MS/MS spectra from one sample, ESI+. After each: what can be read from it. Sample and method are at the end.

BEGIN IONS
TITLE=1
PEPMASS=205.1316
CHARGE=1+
105.0691 20
160.0839 19
169.1260 19
178.1205 416 C9H17NNaO+ (HCN lost)
179.1230 84
185.1314 33
196.1332 26
198.9555 18
205.1309 999 C10H18N2NaO+ (precursor)
END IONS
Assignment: Ion formula C10H18N2NaO+; adduct and structure open. Retention 3.7 min.

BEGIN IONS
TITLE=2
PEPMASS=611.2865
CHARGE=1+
317.2084 40
421.2406 92
422.2421 33
435.2450 28
451.2144 78
465.2278 161
466.2346 97
467.2367 48
479.2463 91 C30H31N4O2+
494.2672 156
495.2702 43
507.2781 35
523.2375 44 C31H31N4O4+ (C4H8O2 lost)
524.2438 33 C33H34NO5+ (C2H5N3O lost)
533.2486 33
535.2628 28 C34H35N2O4+ (CH4N2O2 lost)
537.2493 66 C32H33N4O4+ (C3H6O2 lost)
538.2568 395 C34H36NO5+ (CH3N3O lost)
539.2596 176
551.2628 103 C33H35N4O4+ (C2H4O2 lost)
552.2690 52
565.2811 83 C34H37N4O4+ (CH2O2 lost)
566.2871 71
567.2953 509 C34H39N4O4+ (CO2 lost)
568.2986 166
569.3032 47
579.2542 33
611.2858 999 C35H39N4O6+ (precursor)
END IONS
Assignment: Likely formula C35H38N4O6 ([M+H]+, ion C35H39N4O6+). Class: Tetrapyrroles and derivatives. Retention 7.0 min.

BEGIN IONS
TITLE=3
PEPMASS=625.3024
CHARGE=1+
421.2358 72
422.2502 22
435.2553 31
451.2134 54
465.2273 89
466.2321 72
479.2439 37 C30H31N4O2+
480.2503 22
493.2607 23 C31H33N4O2+
494.2661 80
495.2714 35
507.2733 32
535.2703 43 C33H35N4O3+ (C3H6O3 lost)
537.2498 70 C32H33N4O4+ (C4H8O2 lost)
538.2570 286 C34H36NO5+ (C2H5N3O lost)
539.2580 115
540.2593 21
550.2543 22 C35H36NO5+ (CH5N3O lost)
551.2661 77 C33H35N4O4+ (C3H6O2 lost)
552.2695 37
553.2799 82 C33H37N4O4+ (C3H4O2 lost)
554.2854 46 C35H40NO5+ (CHN3O lost)
579.2947 70 C35H39N4O4+ (CH2O2 lost)
580.3004 45
581.3115 286 C35H41N4O4+ (CO2 lost)
582.3132 144
583.3201 40
625.3016 999 C36H41N4O6+ (precursor)
END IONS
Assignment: Likely formula C36H40N4O6 ([M+H]+, ion C36H41N4O6+). Retention 7.5 min.

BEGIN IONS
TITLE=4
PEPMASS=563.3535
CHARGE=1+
131.0748 54
181.0458 44 C7H10NaO4+
251.7539 52
254.1040 51
293.1707 999 C15H26NaO4+
294.1731 304
294.2235 42
295.1784 64
421.2323 77
422.2354 69
423.1222 45
465.2160 47
493.2753 43 C25H42NaO8+ (C5H10 lost)
494.2664 117
507.2676 44
520.9907 54
538.2559 62
561.3980 90
563.3552 56 C30H52NaO8+ (precursor)
END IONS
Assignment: Ion formula C30H52NaO8+; adduct and structure open. Retention 8.1 min.

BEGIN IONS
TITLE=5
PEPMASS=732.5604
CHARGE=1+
95.0806 56
184.0716 137
194.0434 49 C9H8NO4+
235.2229 51
254.2821 51 C17H36N+
266.2842 257 C18H36N+
267.2874 49
272.2602 151 C16H34NO2+
284.2952 213 C18H38NO+
285.2885 58
302.3004 74
495.3263 48
520.5167 121
521.5154 48
538.5173 513 C34H68NO3+
539.5215 309 C38H67O+
540.5200 115
556.5281 999 C34H70NO4+
557.5319 356
558.5388 104
563.3037 107
564.2986 49
714.5457 123 C40H76NO9+ (H2O lost)
715.5663 47
716.5640 55
729.5123 74
730.5106 45
732.5643 388 C40H78NO10+ (precursor)
END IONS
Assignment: Likely formula C40H77NO10 ([M+H]+, ion C40H78NO10+). Retention 11.8 min.
Ranked candidates for C40H77NO10 [M+H]+: CCCCCCCCCCCCCCCC(O)C(COC1OC(C(=O)O)C(O)C(O)C1O)NC(=O)C(O)CCCCCCCCCCCCCC (in silico), p=22%; other, p=78%

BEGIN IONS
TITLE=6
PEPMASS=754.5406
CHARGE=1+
146.1158 78 C7H16NO2+
146.9792 81
163.0681 67
181.0551 63
182.0783 84 C7H13NNaO3+
184.0698 85
188.0531 212 C5H11NNaO5+
209.0828 156 C11H13O4+
474.2660 79
495.3312 105 C26H48NaO7+
496.3260 56 C25H47NNaO7+
535.3139 159
578.5070 343 C34H69NNaO4+
579.5163 170
580.5170 84
585.2790 53
607.4594 67 C34H64NaO7+
646.3752 98
647.4449 224
692.6310 82
697.5198 53
710.3801 79
722.2137 74
751.4946 53
754.5446 999 C40H77NNaO10+ (precursor)
END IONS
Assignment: Likely formula C40H77NO10 ([M+Na]+, ion C40H77NNaO10+). Class: Sphingolipids. Another ion of the same compound would help confirm this. Retention 11.8 min.

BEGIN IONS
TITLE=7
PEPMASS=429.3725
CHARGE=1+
105.0691 99 C8H9+
107.0869 58 C8H11+
119.0849 75 C9H11+
121.1012 48 C9H13+
135.0775 76
137.0959 101 C9H13O+
149.0948 65 C10H13O+
163.1115 159 C11H15O+
165.0914 774 C10H13O2+
166.0898 55
175.0759 46 C11H11O2+
175.1109 87 C12H15O+
177.0902 242 C11H13O2+
191.1035 138
203.0992 45
205.1240 269 C13H17O2+
205.1974 42 C15H25+
215.1451 45 C15H19O+
219.1383 130 C14H19O2+
220.1435 52
228.2299 54
275.2007 46 C18H27O2+
289.2219 61
303.2312 42 C20H31O2+
345.2707 45
411.3641 41 C29H47O+ (H2O lost)
427.3022 96
429.3727 999 C29H49O2+ (precursor)
END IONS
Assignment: Ion formula C29H49O2+; adduct and structure open. Retention 12.6 min.
Ranked candidates for C29H48O2 [M+H]+: Cc1c(C)c2c(c(C)c1O)CCC(C)(C=CCC(C)CCCC(C)CCCC(C)C)O2, p=26%; other, p=74%

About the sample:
Organism or sample type: Cyanobacteria
MS platform: maXis
Study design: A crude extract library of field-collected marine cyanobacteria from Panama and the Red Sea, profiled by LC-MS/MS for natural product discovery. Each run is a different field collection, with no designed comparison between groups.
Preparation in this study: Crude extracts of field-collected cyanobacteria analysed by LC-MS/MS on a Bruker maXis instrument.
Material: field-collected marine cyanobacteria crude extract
Method: maXis LC-MS/MS
Project: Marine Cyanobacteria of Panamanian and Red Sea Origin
